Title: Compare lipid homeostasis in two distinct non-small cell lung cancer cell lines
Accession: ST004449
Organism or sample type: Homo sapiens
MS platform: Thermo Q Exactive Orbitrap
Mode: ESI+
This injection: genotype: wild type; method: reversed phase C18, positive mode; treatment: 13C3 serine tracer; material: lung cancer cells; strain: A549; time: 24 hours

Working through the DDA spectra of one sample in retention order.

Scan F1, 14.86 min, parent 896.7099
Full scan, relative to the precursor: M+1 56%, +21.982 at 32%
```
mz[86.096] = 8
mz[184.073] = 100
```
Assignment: Level 3: PC 44:3 | C52H98NO8P | [M+H]+.
Peaks: 184.073 C5H15NO4P+; 86.096 C5H12N+

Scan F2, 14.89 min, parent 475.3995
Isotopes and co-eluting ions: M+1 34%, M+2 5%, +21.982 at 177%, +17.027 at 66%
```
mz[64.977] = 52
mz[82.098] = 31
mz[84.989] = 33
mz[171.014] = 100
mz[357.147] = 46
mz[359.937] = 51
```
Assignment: Unknown.

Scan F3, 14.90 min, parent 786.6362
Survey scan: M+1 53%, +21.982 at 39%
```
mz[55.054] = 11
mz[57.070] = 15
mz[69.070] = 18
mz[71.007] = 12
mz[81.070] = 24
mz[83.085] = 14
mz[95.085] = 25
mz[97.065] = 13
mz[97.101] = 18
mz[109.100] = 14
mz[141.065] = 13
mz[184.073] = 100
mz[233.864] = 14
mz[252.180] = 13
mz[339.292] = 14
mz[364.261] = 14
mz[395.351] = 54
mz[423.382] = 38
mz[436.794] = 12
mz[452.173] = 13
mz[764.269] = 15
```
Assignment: Composition C45H89NO7P+; not identified further. Likely class: Glycerophospholipids. Estimated probability 1.00.
Peaks: 423.382 C27H51O3+; 395.351 C25H47O3+; 364.261 C18H39NO4P+; 339.292 C24H37N+•; 184.073 C5H15NO4P+; 109.100 C8H13+; 97.101 C7H13+; 97.065 C6H9O+; 95.085 C7H11+; 83.085 C6H11+; 81.070 C6H9+; 69.070 C5H9+; 57.070 C4H9+; 55.054 C4H7+

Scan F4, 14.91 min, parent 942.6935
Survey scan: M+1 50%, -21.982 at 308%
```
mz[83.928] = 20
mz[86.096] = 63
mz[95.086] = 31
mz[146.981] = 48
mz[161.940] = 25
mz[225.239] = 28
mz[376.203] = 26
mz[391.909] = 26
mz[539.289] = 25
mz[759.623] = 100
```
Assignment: [M+Na]+ of PC 46:5, C54H98NO8P. Another ion of the same compound would help confirm this. Estimated probability 0.90.
Peaks: 146.981 C2H5NaO4P+; 95.086 C7H11+; 86.096 C5H12N+

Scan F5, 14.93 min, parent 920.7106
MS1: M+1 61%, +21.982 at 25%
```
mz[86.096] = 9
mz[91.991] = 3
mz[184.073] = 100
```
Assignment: Fragments are those of a phosphatidylcholine. Mass fits PC 46:5, C54H98NO8P, as [M+H]+. Only the total of carbons and double bonds is known.
Peaks: 184.073 C5H15NO4P+; 86.096 C5H12N+

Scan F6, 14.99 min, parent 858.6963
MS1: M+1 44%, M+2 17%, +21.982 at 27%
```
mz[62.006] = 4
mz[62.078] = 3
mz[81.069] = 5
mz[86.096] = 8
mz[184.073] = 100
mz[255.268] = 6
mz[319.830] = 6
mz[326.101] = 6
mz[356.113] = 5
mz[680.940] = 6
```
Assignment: Level 3: PC 41:1 | C49H96NO8P | [M+H]+.
Peaks: 255.268 C17H35O+; 184.073 C5H15NO4P+; 86.096 C5H12N+; 81.069 C6H9+

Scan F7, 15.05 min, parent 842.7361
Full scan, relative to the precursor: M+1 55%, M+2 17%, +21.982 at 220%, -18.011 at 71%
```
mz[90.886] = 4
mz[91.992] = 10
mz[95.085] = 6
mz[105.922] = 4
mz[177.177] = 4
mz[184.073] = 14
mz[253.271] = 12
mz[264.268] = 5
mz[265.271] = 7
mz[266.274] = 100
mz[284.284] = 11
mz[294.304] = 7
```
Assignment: Unassigned.

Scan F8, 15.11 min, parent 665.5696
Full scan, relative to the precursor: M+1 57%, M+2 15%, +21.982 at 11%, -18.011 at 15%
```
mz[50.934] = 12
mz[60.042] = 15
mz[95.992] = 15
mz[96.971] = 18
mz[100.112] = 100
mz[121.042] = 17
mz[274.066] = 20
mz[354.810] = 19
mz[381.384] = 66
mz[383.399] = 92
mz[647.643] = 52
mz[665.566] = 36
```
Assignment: Unassigned.

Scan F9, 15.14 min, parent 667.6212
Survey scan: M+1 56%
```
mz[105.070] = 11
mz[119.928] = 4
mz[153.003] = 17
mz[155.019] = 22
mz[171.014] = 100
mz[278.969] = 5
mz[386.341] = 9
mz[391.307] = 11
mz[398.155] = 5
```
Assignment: Unassigned.

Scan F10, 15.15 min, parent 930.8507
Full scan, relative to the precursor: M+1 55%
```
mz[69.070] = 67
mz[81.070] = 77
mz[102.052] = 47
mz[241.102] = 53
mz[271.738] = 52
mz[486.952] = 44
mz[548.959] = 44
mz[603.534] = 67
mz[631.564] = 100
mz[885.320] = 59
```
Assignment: [M+NH4]+ of TG 56:3, C59H108O6 (rule-based lipid annotation).
Peaks: 631.564 C41H75O4+; 603.534 C39H71O4+; 81.070 C6H9+; 69.070 C5H9+

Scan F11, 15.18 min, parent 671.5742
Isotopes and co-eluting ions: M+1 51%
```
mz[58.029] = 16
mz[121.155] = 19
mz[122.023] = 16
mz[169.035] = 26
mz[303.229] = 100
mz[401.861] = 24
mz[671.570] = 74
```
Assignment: No annotation.

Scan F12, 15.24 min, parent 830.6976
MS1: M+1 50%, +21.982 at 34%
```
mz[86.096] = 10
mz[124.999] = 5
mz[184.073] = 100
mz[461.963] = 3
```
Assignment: [M+H]+ of PC O-40:1, C48H96NO7P. Estimated probability 0.95.
Peaks: 184.073 C5H15NO4P+; 124.999 C2H6O4P+; 86.096 C5H12N+

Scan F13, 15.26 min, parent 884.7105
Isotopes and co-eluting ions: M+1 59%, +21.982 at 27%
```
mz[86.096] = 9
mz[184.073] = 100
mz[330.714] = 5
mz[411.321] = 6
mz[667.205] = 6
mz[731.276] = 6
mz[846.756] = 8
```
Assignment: Tentative composition C51H99NO8P+. Likely class: Glycerophospholipids. Estimated probability 0.59.
Peaks: 184.073 C5H15NO4P+; 86.096 C5H12N+

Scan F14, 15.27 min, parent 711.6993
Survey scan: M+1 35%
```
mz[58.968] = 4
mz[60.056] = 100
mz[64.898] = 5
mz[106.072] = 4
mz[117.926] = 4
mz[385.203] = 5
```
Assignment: No confident match or formula.

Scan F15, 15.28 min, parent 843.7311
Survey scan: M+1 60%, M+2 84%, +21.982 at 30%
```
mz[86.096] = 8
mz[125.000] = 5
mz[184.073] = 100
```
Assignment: SM 44:1;O2, C49H99N2O6P, [M+H]+; sphingomyelin by its class-specific fragments.
Peaks: 184.073 C5H15NO4P+; 125.000 C2H6O4P+; 86.096 C5H12N+

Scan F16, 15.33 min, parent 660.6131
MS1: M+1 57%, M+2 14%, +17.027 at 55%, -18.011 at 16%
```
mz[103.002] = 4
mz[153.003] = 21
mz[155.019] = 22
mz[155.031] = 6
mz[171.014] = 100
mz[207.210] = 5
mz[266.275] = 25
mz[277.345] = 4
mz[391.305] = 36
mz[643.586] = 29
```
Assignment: No annotation.

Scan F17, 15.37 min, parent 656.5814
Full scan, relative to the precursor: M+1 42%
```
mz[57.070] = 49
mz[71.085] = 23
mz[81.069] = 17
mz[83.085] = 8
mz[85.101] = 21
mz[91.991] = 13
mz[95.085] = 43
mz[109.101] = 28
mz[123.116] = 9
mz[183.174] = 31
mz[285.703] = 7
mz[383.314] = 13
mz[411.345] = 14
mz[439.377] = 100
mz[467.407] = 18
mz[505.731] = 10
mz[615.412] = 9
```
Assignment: triacylglycerol; TG 36:0; C39H74O6; [M+NH4]+. Sum composition; the individual chains are not resolved.
Peaks: 467.407 C29H55O4+; 439.377 C27H51O4+; 411.345 C25H47O4+; 383.314 C23H43O4+; 183.174 C12H23O+; 123.116 C9H15+; 109.101 C8H13+; 95.085 C7H11+; 85.101 C6H13+; 83.085 C6H11+; 81.069 C6H9+; 71.085 C5H11+; 57.070 C4H9+

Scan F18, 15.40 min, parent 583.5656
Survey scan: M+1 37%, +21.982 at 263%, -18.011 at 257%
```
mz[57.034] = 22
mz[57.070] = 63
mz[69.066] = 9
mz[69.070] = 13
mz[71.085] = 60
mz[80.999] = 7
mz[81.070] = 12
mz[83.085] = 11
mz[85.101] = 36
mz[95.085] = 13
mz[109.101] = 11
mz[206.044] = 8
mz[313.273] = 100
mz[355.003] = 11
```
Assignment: Composition C37H75O4+; not identified further. Likely class: Glycerolipids. Estimated probability 1.00.
Peaks: 313.273 C19H37O3+; 109.101 C8H13+; 95.085 C7H11+; 85.101 C6H13+; 83.085 C6H11+; 81.070 C6H9+; 71.085 C5H11+; 69.070 C5H9+; 57.070 C4H9+; 57.034 C3H5O+

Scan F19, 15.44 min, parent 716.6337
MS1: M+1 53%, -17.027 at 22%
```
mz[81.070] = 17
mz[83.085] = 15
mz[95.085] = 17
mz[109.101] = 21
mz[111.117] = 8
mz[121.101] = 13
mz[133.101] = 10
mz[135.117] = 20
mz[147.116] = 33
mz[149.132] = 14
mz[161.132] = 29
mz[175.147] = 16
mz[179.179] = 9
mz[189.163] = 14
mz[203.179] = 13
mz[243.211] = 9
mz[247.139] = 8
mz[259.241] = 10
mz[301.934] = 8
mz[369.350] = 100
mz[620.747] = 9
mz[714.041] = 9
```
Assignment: CE 22:5, C49H78O2, [M+NH4]+; cholesteryl ester by its class-specific fragments.
Peaks: 369.350 C27H45+; 259.241 C19H31+; 243.211 C18H27+; 203.179 C15H23+; 189.163 C14H21+; 179.179 C13H23+; 175.147 C13H19+; 161.132 C12H17+; 149.132 C11H17+; 147.116 C11H15+; 135.117 C10H15+; 133.101 C10H13+; 121.101 C9H13+; 111.117 C8H15+; 109.101 C8H13+; 95.085 C7H11+; 83.085 C6H11+; 81.070 C6H9+

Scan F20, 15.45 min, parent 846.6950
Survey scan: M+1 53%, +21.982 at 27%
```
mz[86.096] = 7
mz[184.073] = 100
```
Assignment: Level 3: PC 40:0 | C48H96NO8P | [M+H]+.
Peaks: 184.073 C5H15NO4P+; 86.096 C5H12N+

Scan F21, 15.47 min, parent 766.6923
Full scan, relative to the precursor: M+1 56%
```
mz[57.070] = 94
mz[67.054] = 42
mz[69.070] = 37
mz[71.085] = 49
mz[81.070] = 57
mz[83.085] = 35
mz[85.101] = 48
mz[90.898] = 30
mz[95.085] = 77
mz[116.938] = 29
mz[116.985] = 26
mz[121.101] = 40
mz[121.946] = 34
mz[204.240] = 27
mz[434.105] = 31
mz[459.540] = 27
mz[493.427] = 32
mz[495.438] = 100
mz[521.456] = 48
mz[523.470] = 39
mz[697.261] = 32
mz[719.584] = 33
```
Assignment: triacylglycerol; TG 44:1; C47H88O6; [M+NH4]+.
Peaks: 523.470 C33H63O4+; 521.456 C33H61O4+; 121.101 C9H13+; 95.085 C7H11+; 85.101 C6H13+; 83.085 C6H11+; 81.070 C6H9+; 71.085 C5H11+; 69.070 C5H9+; 67.054 C5H7+; 57.070 C4H9+

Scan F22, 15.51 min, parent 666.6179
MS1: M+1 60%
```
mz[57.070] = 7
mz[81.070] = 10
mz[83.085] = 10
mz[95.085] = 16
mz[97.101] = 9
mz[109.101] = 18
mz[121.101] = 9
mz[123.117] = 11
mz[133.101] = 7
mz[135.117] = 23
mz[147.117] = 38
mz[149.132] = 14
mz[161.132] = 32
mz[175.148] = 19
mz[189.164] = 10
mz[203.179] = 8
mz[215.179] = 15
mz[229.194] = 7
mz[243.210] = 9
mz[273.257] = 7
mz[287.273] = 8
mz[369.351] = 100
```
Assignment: cholesteryl ester; CE 18:2; C45H76O2; [M+NH4]+.
Peaks: 369.351 C27H45+; 287.273 C21H35+; 273.257 C20H33+; 243.210 C18H27+; 229.194 C17H25+; 215.179 C16H23+; 203.179 C15H23+; 189.164 C14H21+; 175.148 C13H19+; 161.132 C12H17+; 149.132 C11H17+; 147.117 C11H15+; 135.117 C10H15+; 133.101 C10H13+; 123.117 C9H15+; 121.101 C9H13+; 109.101 C8H13+; 97.101 C7H13+; 95.085 C7H11+; 83.085 C6H11+; 81.070 C6H9+; 57.070 C4H9+

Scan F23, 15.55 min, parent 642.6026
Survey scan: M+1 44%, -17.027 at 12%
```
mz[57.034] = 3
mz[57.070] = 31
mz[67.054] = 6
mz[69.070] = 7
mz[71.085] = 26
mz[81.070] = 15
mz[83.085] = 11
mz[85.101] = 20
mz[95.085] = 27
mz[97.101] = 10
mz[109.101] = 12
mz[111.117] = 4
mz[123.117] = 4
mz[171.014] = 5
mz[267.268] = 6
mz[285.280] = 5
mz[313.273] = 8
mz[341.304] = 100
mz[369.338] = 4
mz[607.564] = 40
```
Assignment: diacylglycerol; DG 18:0_18:0; C39H76O5; [M+NH4]+. The spectrum gives chain length, not branching or attachment site.
Peaks: 607.564 C39H75O4+ (loss of H2O + NH3); 341.304 C21H41O3+; 313.273 C19H37O3+; 267.268 C18H35O+; 123.117 C9H15+; 109.101 C8H13+; 97.101 C7H13+; 95.085 C7H11+; 85.101 C6H13+; 83.085 C6H11+; 81.070 C6H9+; 71.085 C5H11+; 69.070 C5H9+; 67.054 C5H7+; 57.070 C4H9+

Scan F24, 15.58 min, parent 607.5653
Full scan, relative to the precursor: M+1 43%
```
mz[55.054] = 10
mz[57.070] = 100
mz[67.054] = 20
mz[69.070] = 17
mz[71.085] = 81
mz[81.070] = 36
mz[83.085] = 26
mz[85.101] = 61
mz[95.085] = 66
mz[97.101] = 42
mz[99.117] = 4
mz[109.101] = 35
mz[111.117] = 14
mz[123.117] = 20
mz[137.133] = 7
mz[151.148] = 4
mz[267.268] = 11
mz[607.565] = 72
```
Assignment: Composition C39H75O4+; not identified further. Likely class: Glycerolipids. Estimated probability 1.00.
Peaks: 607.565 C39H75O4+ (precursor); 267.268 C18H35O+; 137.133 C10H17+; 123.117 C9H15+; 111.117 C8H15+; 109.101 C8H13+; 99.117 C7H15+; 97.101 C7H13+; 95.085 C7H11+; 85.101 C6H13+; 83.085 C6H11+; 81.070 C6H9+; 71.085 C5H11+; 69.070 C5H9+; 67.054 C5H7+; 57.070 C4H9+; 55.054 C4H7+

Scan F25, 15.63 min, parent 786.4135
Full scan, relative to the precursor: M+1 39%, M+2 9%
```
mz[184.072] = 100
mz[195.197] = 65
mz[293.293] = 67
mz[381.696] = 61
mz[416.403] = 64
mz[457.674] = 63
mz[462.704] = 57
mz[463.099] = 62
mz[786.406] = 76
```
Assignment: Unknown.
